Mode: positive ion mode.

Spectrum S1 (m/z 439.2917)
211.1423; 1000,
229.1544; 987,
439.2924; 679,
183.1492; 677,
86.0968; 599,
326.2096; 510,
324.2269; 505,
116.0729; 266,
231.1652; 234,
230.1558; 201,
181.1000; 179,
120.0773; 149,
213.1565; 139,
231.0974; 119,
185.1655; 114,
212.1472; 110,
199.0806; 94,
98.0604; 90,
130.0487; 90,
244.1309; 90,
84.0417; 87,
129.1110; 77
Ion C22H39N4O5+, likely [M+H]+ of C22H38N4O5; structure open. Class: Polypeptides. Retention time: 2.6 min.
Peak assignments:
- 439.2924 precursor
- 326.2096 C21H28NO2+
- 324.2269 C17H30N3O3+
- 231.0974 C9H15N2O5+
- 229.1544 C11H21N2O3+
- 211.1423 C11H19N2O2+
- 199.0806 C7H11N4O3+
- 185.1655 C10H21N2O+
- 183.1492 C10H19N2O+
- 181.1000 C14H13+
- 130.0487 C5H8NO3+
- 120.0773 C3H10N3O2+
- 98.0604 C5H8NO+
- 86.0968 C5H12N+
Possible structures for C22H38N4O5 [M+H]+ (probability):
- CCC(C)C(N)C(=O)N1CCCC1C(=O)NC(CC(C)C)C(=O)N1CCCC1C(=O)O (in silico), p=0.07
- CC(C)CC(N)C(=O)N1CCCC1C(=O)NC(CC(C)C)C(=O)N1CCCC1C(=O)O (in silico), p=0.06
- CCC(C)C(NC(=O)C1CCCN1C(=O)C(N)CC(C)C)C(=O)N1CCCC1C(=O)O (in silico), p=0.04
- none of these, p=0.83

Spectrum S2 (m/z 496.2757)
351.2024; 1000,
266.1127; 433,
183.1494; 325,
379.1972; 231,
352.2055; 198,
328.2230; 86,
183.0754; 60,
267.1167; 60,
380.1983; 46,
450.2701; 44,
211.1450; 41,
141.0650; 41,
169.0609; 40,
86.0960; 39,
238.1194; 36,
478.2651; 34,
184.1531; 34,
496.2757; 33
Ion C23H38N5O7+, likely [M+H]+ of C23H37N5O7; structure open. Class: Polypeptides. Retention time: 2.6 min.
Peak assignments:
- 496.2757 precursor
- 450.2701 C22H36N5O5+ (CH2O2 lost)
- 379.1972 C18H27N4O5+
- 351.2024 C17H27N4O4+
- 328.2230 C16H30N3O4+
- 266.1127 C12H16N3O4+
- 211.1450 C11H19N2O2+
- 183.1494 C10H19N2O+
- 183.0754 C8H11N2O3+
- 169.0609 C7H9N2O3+
- 141.0650 C6H9N2O2+
Possible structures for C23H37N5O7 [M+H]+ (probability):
- CCC(C)C(NC(=O)C1CCCN1C(=O)CNC(=O)C1CCC(=O)N1)C(=O)NC(C(=O)O)C(C)C (in silico), p=0.15
- CC(C)CC(NC(=O)C1CCCN1C(=O)CNC(=O)C1CCC(=O)N1)C(=O)NC(C(=O)O)C(C)C (in silico), p=0.04
- none of these, p=0.81

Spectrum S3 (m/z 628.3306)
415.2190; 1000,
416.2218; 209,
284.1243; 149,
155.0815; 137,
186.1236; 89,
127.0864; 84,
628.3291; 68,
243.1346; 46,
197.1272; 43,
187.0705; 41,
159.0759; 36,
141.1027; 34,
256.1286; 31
Ion C27H46N7O10+, likely [M+H]+ of C27H45N7O10; structure open. Retention time: 2.4 min.
Peak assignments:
- 628.3291 precursor
- 197.1272 C10H17N2O2+
- 187.0705 C7H11N2O4+
- 186.1236 C8H16N3O2+
- 155.0815 C7H11N2O2+
- 127.0864 C6H11N2O+
Possible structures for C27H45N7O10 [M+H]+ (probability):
- CCC(C)C(NC(=O)C(CCC(=O)O)NC(=O)CNC(=O)C1CCCN1C(=O)C(NC(=O)C(N)CC(N)=O)C(C)C)C(=O)O (in silico), p=0.08
- CC(C)CC(NC(=O)C(CCC(=O)O)NC(=O)CNC(=O)C1CCCN1C(=O)C(NC(=O)C(N)CC(N)=O)C(C)C)C(=O)O (in silico), p=0.03
- none of these, p=0.89

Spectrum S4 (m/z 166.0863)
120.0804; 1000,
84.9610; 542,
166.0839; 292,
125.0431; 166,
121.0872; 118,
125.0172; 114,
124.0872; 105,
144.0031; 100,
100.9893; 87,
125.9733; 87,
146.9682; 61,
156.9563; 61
Ion C9H12NO2+, likely [M+H]+ of C9H11NO2; structure open. Retention time: 4.1 min.
Peak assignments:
- 166.0839 precursor
- 121.0872 C8H11N+•
- 120.0804 C8H10N+ (CH2O2 lost)
Possible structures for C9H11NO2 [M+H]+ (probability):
- Phenylalanine, NC(Cc1ccccc1)C(=O)O, p=0.34
- O=C(O)C1CCC2=C1NCC=C2, p=0.04
- none of these, p=0.62

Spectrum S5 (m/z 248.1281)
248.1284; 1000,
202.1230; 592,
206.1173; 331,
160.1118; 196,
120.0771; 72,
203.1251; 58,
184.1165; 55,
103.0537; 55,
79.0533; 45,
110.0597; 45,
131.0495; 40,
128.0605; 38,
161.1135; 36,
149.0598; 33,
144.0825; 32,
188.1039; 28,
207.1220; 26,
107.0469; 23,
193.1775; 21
Ion C14H18NO3+, likely [M+H]+ of C14H17NO3; structure open. Class: Carboxylic acids and derivatives. Retention time: 3.0 min.
Peak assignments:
- 248.1284 precursor
- 206.1173 C12H16NO2+ (C2H2O lost)
- 202.1230 C13H16NO+ (CH2O2 lost)
- 160.1118 C11H14N+ (C3H4O3 lost)
- 149.0598 C9H9O2+ (C5H9NO lost)
- 131.0495 C9H7O+
- 110.0597 C6H8NO+
- 103.0537 C8H7+
- 79.0533 C6H7+
Possible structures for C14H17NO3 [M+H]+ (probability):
- 2-(4-oxopent-2-en-2-ylamino)-3-phenylpropanoic acid, CC(=O)C=C(C)NC(Cc1ccccc1)C(=O)O, p=0.44
- none of these, p=0.56

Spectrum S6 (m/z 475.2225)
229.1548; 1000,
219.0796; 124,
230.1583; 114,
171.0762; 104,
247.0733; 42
Ion formula C20H35N4O7S+; adduct and structure open. Retention time: 2.5 min.
Peak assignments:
- 229.1548 C11H21N2O3+
- 171.0762 C7H11N2O3+

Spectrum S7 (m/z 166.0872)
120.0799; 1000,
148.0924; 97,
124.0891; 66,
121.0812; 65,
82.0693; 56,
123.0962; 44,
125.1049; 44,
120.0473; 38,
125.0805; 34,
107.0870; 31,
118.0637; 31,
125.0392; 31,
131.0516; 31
Ion formula C9H12NO2+; adduct and structure open. Retention time: 9.1 min.
Peak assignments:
- 120.0799 C8H10N+ (CH2O2 lost)
Possible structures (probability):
- Cinnamic acid, O=C(O)C=Cc1ccccc1 as [M+NH4]+, p=0.30
- Phenylalanine, NC(Cc1ccccc1)C(=O)O as [M+H]+, p=0.10
- none of these, p=0.60

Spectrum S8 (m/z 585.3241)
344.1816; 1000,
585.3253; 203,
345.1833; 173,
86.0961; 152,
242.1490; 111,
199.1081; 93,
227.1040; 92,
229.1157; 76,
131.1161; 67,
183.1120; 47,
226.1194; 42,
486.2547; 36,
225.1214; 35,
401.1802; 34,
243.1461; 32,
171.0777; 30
Ion C26H45N6O9+, likely [M+H]+ of C26H44N6O9; structure open. Class: Carboxylic acids and derivatives. Retention time: 2.4 min.
Peak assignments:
- 585.3253 precursor
- 344.1816 C15H26N3O6+
- 242.1490 C11H20N3O3+
- 227.1040 C11H11N6+
- 199.1081 C9H15N2O3+
- 183.1120 C9H15N2O2+
- 86.0961 C5H12N+
Possible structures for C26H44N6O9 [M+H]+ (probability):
- CC(C)CC(N)C(=O)NC(CCC(N)=O)C(=O)N1CCCC1C(=O)NC(CCC(=O)O)C(=O)NC(C(=O)O)C(C)C (in silico), p=0.11
- CCC(C)C(N)C(=O)NC(CCC(N)=O)C(=O)N1CCCC1C(=O)NC(CCC(=O)O)C(=O)NC(C(=O)O)C(C)C (in silico), p=0.07
- none of these, p=0.82

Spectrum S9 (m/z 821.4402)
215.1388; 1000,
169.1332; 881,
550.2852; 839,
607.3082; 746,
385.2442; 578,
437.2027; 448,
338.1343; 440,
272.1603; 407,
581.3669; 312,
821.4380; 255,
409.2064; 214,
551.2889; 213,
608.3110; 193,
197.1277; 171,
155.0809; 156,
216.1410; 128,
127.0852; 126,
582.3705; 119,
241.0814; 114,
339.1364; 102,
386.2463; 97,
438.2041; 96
Ion C38H61N8O12+, likely [M+H]+ of C38H60N8O12; structure open. Retention time: 2.7 min.
Peak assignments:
- 821.4380 precursor
- 215.1388 C10H19N2O3+
- 197.1277 C10H17N2O2+
- 169.1332 C9H17N2O+
- 155.0809 C7H11N2O2+
Possible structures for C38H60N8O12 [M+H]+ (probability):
- CC(C)CC(NC(=O)C(NC(=O)C1CCCN1C(=O)C(CCC(=O)O)NC(=O)C1CCC(=O)N1)C(C)C)C(=O)NCC(=O)N1CCCC1C(=O)NC(C(=O)O)C(C)C (in silico), p=0.20
- none of these, p=0.80

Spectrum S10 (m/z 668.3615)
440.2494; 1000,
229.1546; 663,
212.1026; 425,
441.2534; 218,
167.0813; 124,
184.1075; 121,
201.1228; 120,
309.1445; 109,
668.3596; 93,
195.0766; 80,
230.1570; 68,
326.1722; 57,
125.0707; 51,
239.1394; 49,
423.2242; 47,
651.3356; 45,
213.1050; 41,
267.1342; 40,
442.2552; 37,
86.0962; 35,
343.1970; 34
Ion C30H50N7O10+, likely [M+H]+ of C30H49N7O10; structure open. Retention time: 2.6 min.
Peak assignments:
- 668.3596 precursor
- 651.3356 C30H47N6O10+ (NH3 lost)
- 239.1394 C12H19N2O3+
- 229.1546 C11H21N2O3+
- 212.1026 C9H14N3O3+
- 201.1228 C9H17N2O3+
- 195.0766 C9H11N2O3+
- 184.1075 C8H14N3O2+
- 167.0813 C8H11N2O2+
- 125.0707 C6H9N2O+

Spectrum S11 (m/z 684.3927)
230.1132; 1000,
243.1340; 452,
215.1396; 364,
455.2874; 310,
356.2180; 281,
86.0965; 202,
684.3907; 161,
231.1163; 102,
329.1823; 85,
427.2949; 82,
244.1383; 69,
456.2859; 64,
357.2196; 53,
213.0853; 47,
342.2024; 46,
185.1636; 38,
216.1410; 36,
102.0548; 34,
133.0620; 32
Ion C31H54N7O10+, likely [M+H]+ of C31H53N7O10; structure open. Class: Carboxylic acids and derivatives. Retention time: 2.5 min.
Peak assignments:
- 456.2859 C26H38N3O4+
- 427.2949 C26H39N2O3+
- 329.1823 C14H25N4O5+
- 215.1396 C10H19N2O3+
- 213.0853 C9H13N2O4+
- 86.0965 C5H12N+

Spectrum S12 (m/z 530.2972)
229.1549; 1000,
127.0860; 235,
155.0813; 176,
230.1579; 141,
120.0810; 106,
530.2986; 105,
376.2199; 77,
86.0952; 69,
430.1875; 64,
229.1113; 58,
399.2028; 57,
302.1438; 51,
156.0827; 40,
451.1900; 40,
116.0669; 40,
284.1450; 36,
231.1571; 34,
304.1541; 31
Ion C27H40N5O6+, likely [M+H]+ of C27H39N5O6; structure open. Class: Polypeptides. Retention time: 2.7 min.
Peak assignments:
- 530.2986 precursor
- 302.1438 C11H20N5O5+
- 229.1549 C11H21N2O3+
- 155.0813 C7H11N2O2+
- 127.0860 C6H11N2O+
- 120.0810 C8H10N+
- 86.0952 C5H12N+
Possible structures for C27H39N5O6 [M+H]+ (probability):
- CCC(C)C(NC(=O)C1CCCN1C(=O)C(Cc1ccccc1)NC(=O)C1CCCN1C(=O)CN)C(=O)O, p=0.45
- CC(C)CC(NC(=O)C1CCCN1C(=O)C(Cc1ccccc1)NC(=O)C1CCCN1C(=O)CN)C(=O)O, p=0.14
- none of these, p=0.41

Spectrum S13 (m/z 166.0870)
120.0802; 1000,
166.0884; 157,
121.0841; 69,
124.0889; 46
Level 2: Phenylalanine | C9H11NO2 | [M+H]+ | NC(Cc1ccccc1)C(=O)O. Retention time: 9.6 min.
Peak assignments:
- 120.0802 C8H10N+ (CH2O2 lost)

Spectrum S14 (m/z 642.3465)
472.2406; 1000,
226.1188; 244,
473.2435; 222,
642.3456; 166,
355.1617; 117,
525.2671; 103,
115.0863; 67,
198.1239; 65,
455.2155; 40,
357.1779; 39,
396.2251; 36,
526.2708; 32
Ion C28H48N7O10+, likely [M+H]+ of C28H47N7O10; structure open. Retention time: 2.4 min.
Peak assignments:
- 642.3456 precursor
- 355.1617 C15H23N4O6+
- 226.1188 C10H16N3O3+
- 198.1239 C9H16N3O2+
- 115.0863 C5H11N2O+

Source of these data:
Species named by the depositors: Homo sapiens
MS platform: maXis
Preparation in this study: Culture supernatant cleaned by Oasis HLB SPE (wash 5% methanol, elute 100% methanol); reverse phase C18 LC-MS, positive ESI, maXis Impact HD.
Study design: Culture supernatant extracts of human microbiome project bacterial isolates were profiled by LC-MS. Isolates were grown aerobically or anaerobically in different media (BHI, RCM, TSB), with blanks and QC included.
Sample metadata: method: C18 reverse phase, positive ESI, maXis Impact HD; setting: aerobic; extract: SPE, 100% methanol elution; material: culture supernatant; medium: brain heart infusion broth
Study: HMP cultures full set
Tags: bacteria, cultures, gut
